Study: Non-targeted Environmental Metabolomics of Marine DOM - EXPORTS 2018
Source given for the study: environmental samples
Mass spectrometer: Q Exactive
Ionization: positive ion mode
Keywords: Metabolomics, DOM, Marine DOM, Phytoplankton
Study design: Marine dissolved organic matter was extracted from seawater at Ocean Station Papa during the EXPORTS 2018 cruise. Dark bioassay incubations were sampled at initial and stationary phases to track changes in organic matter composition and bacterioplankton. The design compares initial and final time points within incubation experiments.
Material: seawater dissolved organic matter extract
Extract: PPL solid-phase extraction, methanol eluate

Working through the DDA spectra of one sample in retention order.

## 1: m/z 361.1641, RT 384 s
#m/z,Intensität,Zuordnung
361.1636,999,precursor
343.1542,207,C20H23O5+ (H2O lost)
325.1438,94,C20H21O4+ (2 H2O lost)
315.1595,150,C19H23O4+ (CH2O2 lost)
301.1440,60,C18H21O4+ (C2H4O2 lost)
297.1485,135,C19H21O3+ (CH2O2 + H2O lost)
283.1340,55,C18H19O3+ (C2H6O3 lost)
269.1543,87,C18H21O2+ (C2H4O4 lost)
255.1393,90,
237.1278,70,C17H17O+
Interpretation: Ion formula C20H25O6+; adduct and structure open. Confidence 1.00.

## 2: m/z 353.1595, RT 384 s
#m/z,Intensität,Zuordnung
353.1576,999,precursor
335.1487,473,C18H23O6+ (H2O lost)
318.1403,310,
317.1381,304,C18H21O5+ (2 H2O lost)
307.1538,349,C17H23O5+ (CH2O2 lost)
289.1436,478,C17H21O4+ (CH2O2 + H2O lost)
275.1288,416,C16H19O4+ (C2H6O3 lost)
247.1328,335,C15H19O3+
243.1388,298,C16H19O2+
229.1224,354,C15H17O2+
Interpretation: Likely formula C18H24O7 ([M+H]+, ion C18H25O7+). Confidence 0.90.

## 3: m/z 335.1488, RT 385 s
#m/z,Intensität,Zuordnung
335.1474,999,precursor
317.1748,295,
317.1381,303,C18H21O5+ (H2O lost)
299.1638,206,
299.1279,175,C18H19O4+ (2 H2O lost)
289.1440,207,C17H21O4+ (CH2O2 lost)
271.1328,200,C17H19O3+ (CH2O2 + H2O lost)
257.1172,186,C16H17O3+ (C2H6O3 lost)
243.1377,189,C16H19O2+ (C2H4O4 lost)
215.1071,174,C14H15O2+
Interpretation: Ion formula C18H23O6+; adduct and structure open. Confidence 0.99.

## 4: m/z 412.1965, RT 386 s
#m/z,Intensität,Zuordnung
395.1706,578,C20H27O8+ (NH3 lost)
377.1595,999,C20H25O7+ (H2O + NH3 lost)
359.1489,493,C20H23O6+ (2 H2O + NH3 lost)
349.1643,506,C19H25O6+ (CH5NO2 lost)
335.1487,321,C18H23O6+ (C2H7NO2 lost)
331.1541,532,C19H23O5+ (CH7NO3 lost)
317.1383,434,C18H21O5+ (C2H9NO3 lost)
303.1593,292,C18H23O4+
299.1283,312,C18H19O4+
271.1329,302,C17H19O3+
Interpretation: Likely formula C20H26O8 ([M+NH4]+, ion C20H30NO8+). Confidence 0.96.

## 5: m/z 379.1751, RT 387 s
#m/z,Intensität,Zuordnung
379.1740,999,precursor
361.1645,482,C20H25O6+ (H2O lost)
343.1541,283,C20H23O5+ (2 H2O lost)
333.1698,252,C19H25O5+ (CH2O2 lost)
319.1537,180,C18H23O5+ (C2H4O2 lost)
315.1589,429,C19H23O4+ (CH2O2 + H2O lost)
301.1431,192,C18H21O4+ (C2H6O3 lost)
297.1488,233,C19H21O3+ (CH6O4 lost)
269.1534,240,C18H21O2+
255.1383,231,C17H19O2+
Interpretation: Likely formula C20H26O7 ([M+H]+, ion C20H27O7+). Confidence 0.93.

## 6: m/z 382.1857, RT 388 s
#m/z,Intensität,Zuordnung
365.1590,842,C19H25O7+ (NH3 lost)
347.1858,424,
347.1484,999,C19H23O6+ (H2O + NH3 lost)
329.1750,307,
329.1380,512,C19H21O5+ (2 H2O + NH3 lost)
319.1536,543,C18H23O5+ (CH5NO2 lost)
305.1383,282,C17H21O5+ (C2H7NO2 lost)
301.1429,494,C18H21O4+ (CH7NO3 lost)
287.1276,278,C17H19O4+ (C2H9NO3 lost)
273.1484,254,C17H21O3+
Interpretation: Likely formula C19H24O7 ([M+NH4]+, ion C19H28NO7+). Confidence 0.93.

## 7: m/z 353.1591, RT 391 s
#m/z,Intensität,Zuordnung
353.1576,999,precursor
336.1842,231,
336.1553,238,
335.1490,330,C18H23O6+ (H2O lost)
307.1544,224,C17H23O5+ (CH2O2 lost)
289.1430,198,C17H21O4+ (CH2O2 + H2O lost)
275.1280,227,C16H19O4+ (C2H6O3 lost)
271.1658,181,
247.1328,204,C15H19O3+
229.1216,213,C15H17O2+
Interpretation: Likely formula C18H24O7 ([M+H]+, ion C18H25O7+). Confidence 0.91.

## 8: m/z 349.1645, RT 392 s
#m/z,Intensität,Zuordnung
349.1640,999,precursor
331.1914,164,
331.1545,448,C19H23O5+ (H2O lost)
313.1435,211,C19H21O4+ (2 H2O lost)
303.1592,303,C18H23O4+ (CH2O2 lost)
289.1437,163,C17H21O4+ (C2H4O2 lost)
285.1486,282,C18H21O3+ (CH2O2 + H2O lost)
271.1328,232,C17H19O3+ (C2H6O3 lost)
257.1536,208,C17H21O2+ (C2H4O4 lost)
243.1376,211,C16H19O2+
Interpretation: Ion formula C19H25O6+; adduct and structure open. Confidence 1.00.

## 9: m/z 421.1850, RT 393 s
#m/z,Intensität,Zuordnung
421.1861,999,precursor
403.1759,220,C22H27O7+ (H2O lost)
375.1816,104,C21H27O6+ (CH2O2 lost)
357.1686,125,C21H25O5+ (CH2O2 + H2O lost)
343.1512,156,
339.1591,109,C21H23O4+ (CH6O4 lost)
325.1439,94,C20H21O4+ (C2H8O4 lost)
297.1480,94,C19H21O3+
107.0854,89,C8H11+
97.0648,83,C6H9O+
Interpretation: Likely formula C22H28O8 ([M+H]+, ion C22H29O8+). Confidence 0.92.
Possible structures for C22H28O8 [M+H]+ (probability): 0.26 COC1=C(OC)C(=O)C2(C)C(C1)CC1OC(=O)CC3C(CO)=C(OC)C(=O)C2C13C; 0.04 COC1=C(OC)C(=O)C2(C)C(C1)CC1OC(=O)CC3(O)C(C)=C(OC)C(=O)C2C13C; 0.03 COC1=CC(C)C2CC3OC(=O)CC4(O)C(CO)=C(OC)C(=O)C(C2(C)C1=O)C34C (in silico); 0.67 something else

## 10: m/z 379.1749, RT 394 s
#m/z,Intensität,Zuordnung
379.1738,999,precursor
361.1643,340,C20H25O6+ (H2O lost)
343.1540,230,C20H23O5+ (2 H2O lost)
333.1698,187,C19H25O5+ (CH2O2 lost)
315.1591,275,C19H23O4+ (CH2O2 + H2O lost)
301.1436,224,C18H21O4+ (C2H6O3 lost)
297.1485,150,C19H21O3+ (CH6O4 lost)
283.1321,141,C18H19O3+ (C2H8O4 lost)
269.1538,160,C18H21O2+
255.1382,203,C17H19O2+
Interpretation: Likely formula C20H26O7 ([M+H]+, ion C20H27O7+). Confidence 0.88.

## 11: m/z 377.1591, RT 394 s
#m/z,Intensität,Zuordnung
377.1579,999,precursor
359.1870,80,
359.1482,142,C20H23O6+ (H2O lost)
341.1757,65,
331.1536,105,C19H23O5+ (CH2O2 lost)
313.1801,91,
313.1436,77,C19H21O4+ (CH2O2 + H2O lost)
285.1481,79,C18H21O3+ (C2H4O4 lost)
271.1349,66,
253.1233,87,C17H17O2+
Interpretation: Ion formula C20H25O7+; adduct and structure open. Confidence 0.99.

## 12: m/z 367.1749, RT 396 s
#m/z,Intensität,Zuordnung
367.1737,999,precursor
350.1672,144,
349.1658,165,C19H25O6+ (H2O lost)
331.1545,129,C19H23O5+ (2 H2O lost)
303.1594,153,C18H23O4+ (CH2O2 + H2O lost)
289.1436,133,C17H21O4+ (C2H6O3 lost)
285.1488,127,C18H21O3+ (CH6O4 lost)
271.1333,129,C17H19O3+ (C2H8O4 lost)
243.1380,160,C16H19O2+
237.1101,146,
Interpretation: Likely formula C19H26O7 ([M+H]+, ion C19H27O7+). Confidence 0.93.
